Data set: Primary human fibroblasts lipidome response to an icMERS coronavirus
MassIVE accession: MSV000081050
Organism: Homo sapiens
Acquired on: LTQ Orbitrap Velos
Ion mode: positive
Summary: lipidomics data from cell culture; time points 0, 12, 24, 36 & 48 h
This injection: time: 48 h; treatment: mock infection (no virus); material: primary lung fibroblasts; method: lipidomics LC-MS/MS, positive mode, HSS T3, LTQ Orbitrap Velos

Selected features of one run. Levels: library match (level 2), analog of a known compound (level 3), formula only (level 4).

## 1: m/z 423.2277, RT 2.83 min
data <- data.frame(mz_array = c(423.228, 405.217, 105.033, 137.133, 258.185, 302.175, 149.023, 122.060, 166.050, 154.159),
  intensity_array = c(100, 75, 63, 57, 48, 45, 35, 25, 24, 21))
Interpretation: C25H31N2O4+; most likely C25H30N2O4 as [M+H]+. No structure assigned.
Annotated peaks: 105.033: C7H5O+; 122.060: C7H8NO+; 137.133: C10H17+; 149.023: C8H5O3+; 154.159: C10H20N+; 166.050: C8H8NO3+; 258.185: C17H24NO+; 302.175: C18H24NO3+; 405.217: C25H29N2O3+ (loss of H2O); 423.228: C25H31N2O4+ (precursor)

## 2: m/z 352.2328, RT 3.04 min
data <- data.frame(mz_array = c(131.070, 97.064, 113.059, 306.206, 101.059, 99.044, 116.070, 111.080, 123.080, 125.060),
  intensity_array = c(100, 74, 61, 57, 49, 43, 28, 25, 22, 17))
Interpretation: Ion formula C16H34NO7+; adduct and structure open.
Annotated peaks: 97.064: C6H9O+; 99.044: C5H7O2+; 101.059: C5H9O2+; 111.080: C7H11O+; 113.059: C6H9O2+; 123.080: C8H11O+; 125.060: C7H9O2+; 131.070: C6H11O3+

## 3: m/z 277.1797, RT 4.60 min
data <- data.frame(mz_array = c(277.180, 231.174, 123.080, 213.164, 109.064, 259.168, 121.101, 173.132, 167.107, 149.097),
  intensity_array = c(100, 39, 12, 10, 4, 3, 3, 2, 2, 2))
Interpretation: C17H25O3+; most likely C17H24O3 as [M+H]+. No structure assigned.
Annotated peaks: 109.064: C7H9O+; 121.101: C9H13+; 123.080: C8H11O+; 149.097: C10H13O+; 167.107: C10H15O2+; 173.132: C13H17+; 213.164: C16H21+ (loss of CH2O2 + H2O); 231.174: C16H23O+ (loss of CH2O2); 259.168: C17H23O2+ (loss of H2O); 277.180: C17H25O3+ (precursor)
Possible structures for C17H24O3 [M+H]+ (probability): 13-Keto-8(14)-Podocarpen-18-oic acid, CC1(C(=O)O)CCCC2(C)C3CCC(=O)C=C3CCC12: 0.47; CC1(C(=O)O)CCC2C(CCC3=CC(=O)CCC32C)C1: 0.04; CC(C)=C1CC(C)(C(=O)O)C23CCCC12CC(=O)CC3: 0.03; not listed: 0.46

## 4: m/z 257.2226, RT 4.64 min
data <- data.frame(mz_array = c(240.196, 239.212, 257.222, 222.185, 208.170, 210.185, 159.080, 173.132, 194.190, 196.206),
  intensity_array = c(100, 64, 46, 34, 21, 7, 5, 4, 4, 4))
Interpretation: C14H29N2O2+; most likely C14H28N2O2 as [M+H]+. No structure assigned.
Annotated peaks: 208.170: C13H22NO+ (loss of CH7NO); 210.185: C13H24NO+ (loss of CH5NO); 222.185: C14H24NO+ (loss of H2O + NH3); 239.212: C14H27N2O+ (loss of H2O); 240.196: C14H26NO2+ (loss of NH3); 257.222: C14H29N2O2+ (precursor)
Possible structures for C14H28N2O2 [M+H]+ (probability): CNC(=O)CCCCCCCCCCCC(N)=O (in silico): 0.20; not listed: 0.80

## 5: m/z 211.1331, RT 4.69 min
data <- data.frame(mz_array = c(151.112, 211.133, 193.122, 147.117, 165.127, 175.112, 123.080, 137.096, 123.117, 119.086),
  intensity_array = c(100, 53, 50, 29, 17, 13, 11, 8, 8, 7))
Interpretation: C12H19O3+; most likely C12H18O3 as [M+H]+. No structure assigned. Likely class: Lactones.
Annotated peaks: 119.086: C9H11+ (loss of C3H8O3); 123.080: C8H11O+ (loss of C4H8O2); 123.117: C9H15+ (loss of C3H4O3); 137.096: C9H13O+ (loss of C3H6O2); 147.117: C11H15+ (loss of CH2O2 + H2O); 151.112: C10H15O+ (loss of C2H4O2); 165.127: C11H17O+ (loss of CH2O2); 175.112: C12H15O+ (loss of 2 H2O); 193.122: C12H17O2+ (loss of H2O); 211.133: C12H19O3+ (precursor)
Possible structures for C12H18O3 [M+H]+ (probability): Jasmonic acid, CCC=CCC1C(=O)CCC1CC(=O)O: 0.24; 9-ethyl-6,12-dioxatricyclo[7.2.1.01,7]dodecan-5-one, CCC12CCC3(CCCC(=O)OC3C1)O2: 0.09; 4a,7,7-trimethyl-4,6,8,8a-tetrahydro-3H-chromene-2,5-dione, CC1(C)CC(=O)C2(C)CCC(=O)OC2C1: 0.04; 2,5'-dimethyl-5'-vinylhexahydro-2,2'-bifuran-5(2h)-one, C=CC1(C)CCC(C2(C)CCC(=O)O2)O1: 0.03; not listed: 0.60

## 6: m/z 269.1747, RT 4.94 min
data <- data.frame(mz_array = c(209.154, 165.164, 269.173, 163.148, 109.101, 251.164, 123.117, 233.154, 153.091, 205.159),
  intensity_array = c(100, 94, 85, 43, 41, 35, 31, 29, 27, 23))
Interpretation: Ion formula C15H25O4+; adduct and structure open.
Annotated peaks: 109.101: C8H13+; 123.117: C9H15+; 153.091: C9H13O2+; 163.148: C12H19+; 165.164: C12H21+; 205.159: C14H21O+ (loss of CH2O2 + H2O); 209.154: C13H21O2+ (loss of C2H4O2); 233.154: C15H21O2+ (loss of 2 H2O); 251.164: C15H23O3+ (loss of H2O); 269.173: C15H25O4+ (precursor)

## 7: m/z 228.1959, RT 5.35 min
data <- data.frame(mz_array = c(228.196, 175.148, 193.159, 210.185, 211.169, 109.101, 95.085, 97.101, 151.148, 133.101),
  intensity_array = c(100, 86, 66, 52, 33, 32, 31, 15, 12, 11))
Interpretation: Ion formula C13H26NO2+; adduct and structure open. Likely class: Fatty Acyls.
Annotated peaks: 95.085: C7H11+; 97.101: C7H13+; 109.101: C8H13+; 133.101: C10H13+ (loss of C3H13NO2); 151.148: C11H19+ (loss of C2H7NO2); 175.148: C13H19+ (loss of 2 H2O + NH3); 193.159: C13H21O+ (loss of H2O + NH3); 210.185: C13H24NO+ (loss of H2O); 211.169: C13H23O2+ (loss of NH3); 228.196: C13H26NO2+ (precursor)

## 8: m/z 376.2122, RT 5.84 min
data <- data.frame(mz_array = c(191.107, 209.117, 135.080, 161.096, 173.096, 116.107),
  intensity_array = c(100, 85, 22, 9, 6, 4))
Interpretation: C21H26O5, seen as [M+NH4]+. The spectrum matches Bisphenol A (2,3-dihydroxypropyl) glycidyl ether, CC(C)(c1ccc(OCC(O)CO)cc1)c1ccc(OCC2CO2)cc1 (MSI level 2).
Annotated peaks: 135.080: C9H11O+; 161.096: C11H13O+; 173.096: C12H13O+; 191.107: C12H15O2+ from *C(C)(C)c1ccc(OCC2CO2)cc1; 209.117: C12H17O3+ from *C(C)(C)c1ccc(OCC(O)CO)cc1

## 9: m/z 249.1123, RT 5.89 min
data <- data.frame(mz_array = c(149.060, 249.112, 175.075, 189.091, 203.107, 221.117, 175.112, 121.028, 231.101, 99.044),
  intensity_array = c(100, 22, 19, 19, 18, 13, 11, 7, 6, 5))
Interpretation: Ion formula C14H17O4+; adduct and structure open.
Annotated peaks: 99.044: C5H7O2+; 121.028: C7H5O2+; 149.060: C9H9O2+; 175.075: C11H11O2+ (loss of C3H6O2); 175.112: C12H15O+ (loss of C2H2O3); 189.091: C12H13O2+ (loss of C2H4O2); 203.107: C13H15O2+ (loss of CH2O2); 221.117: C13H17O3+ (loss of CO); 231.101: C14H15O3+ (loss of H2O); 249.112: C14H17O4+ (precursor)

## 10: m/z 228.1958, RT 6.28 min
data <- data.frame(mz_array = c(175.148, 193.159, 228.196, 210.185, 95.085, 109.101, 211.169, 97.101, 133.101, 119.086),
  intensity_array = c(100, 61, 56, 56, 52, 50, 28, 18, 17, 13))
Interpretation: Ion formula C13H26NO2+; adduct and structure open. Likely class: Fatty Acyls.
Annotated peaks: 95.085: C7H11+; 97.101: C7H13+; 109.101: C8H13+; 119.086: C9H11+; 133.101: C10H13+ (loss of C3H13NO2); 175.148: C13H19+ (loss of 2 H2O + NH3); 193.159: C13H21O+ (loss of H2O + NH3); 210.185: C13H24NO+ (loss of H2O); 211.169: C13H23O2+ (loss of NH3); 228.196: C13H26NO2+ (precursor)

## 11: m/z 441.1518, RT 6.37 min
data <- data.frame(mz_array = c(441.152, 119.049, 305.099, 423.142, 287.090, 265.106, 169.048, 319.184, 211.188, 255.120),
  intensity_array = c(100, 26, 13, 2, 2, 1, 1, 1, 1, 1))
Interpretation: C22H26NaO8+; most likely C22H26O8 as [M+Na]+. No structure assigned.
Annotated peaks: 119.049: C8H7O+; 265.106: C14H17O5+; 287.090: C16H15O5+; 305.099: C14H18NaO6+; 423.142: C22H24NaO7+ (loss of H2O); 441.152: C22H26NaO8+ (precursor)

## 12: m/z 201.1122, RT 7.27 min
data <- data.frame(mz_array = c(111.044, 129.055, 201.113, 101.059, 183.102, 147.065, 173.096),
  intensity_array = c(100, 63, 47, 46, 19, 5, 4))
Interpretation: Ion formula C10H17O4+; adduct and structure open.
Annotated peaks: 101.059: C5H9O2+; 111.044: C6H7O2+ (loss of C4H10O2); 129.055: C6H9O3+ (loss of C4H8O); 147.065: C6H11O4+ (loss of C4H6); 183.102: C10H15O3+ (loss of H2O); 201.113: C10H17O4+ (precursor)
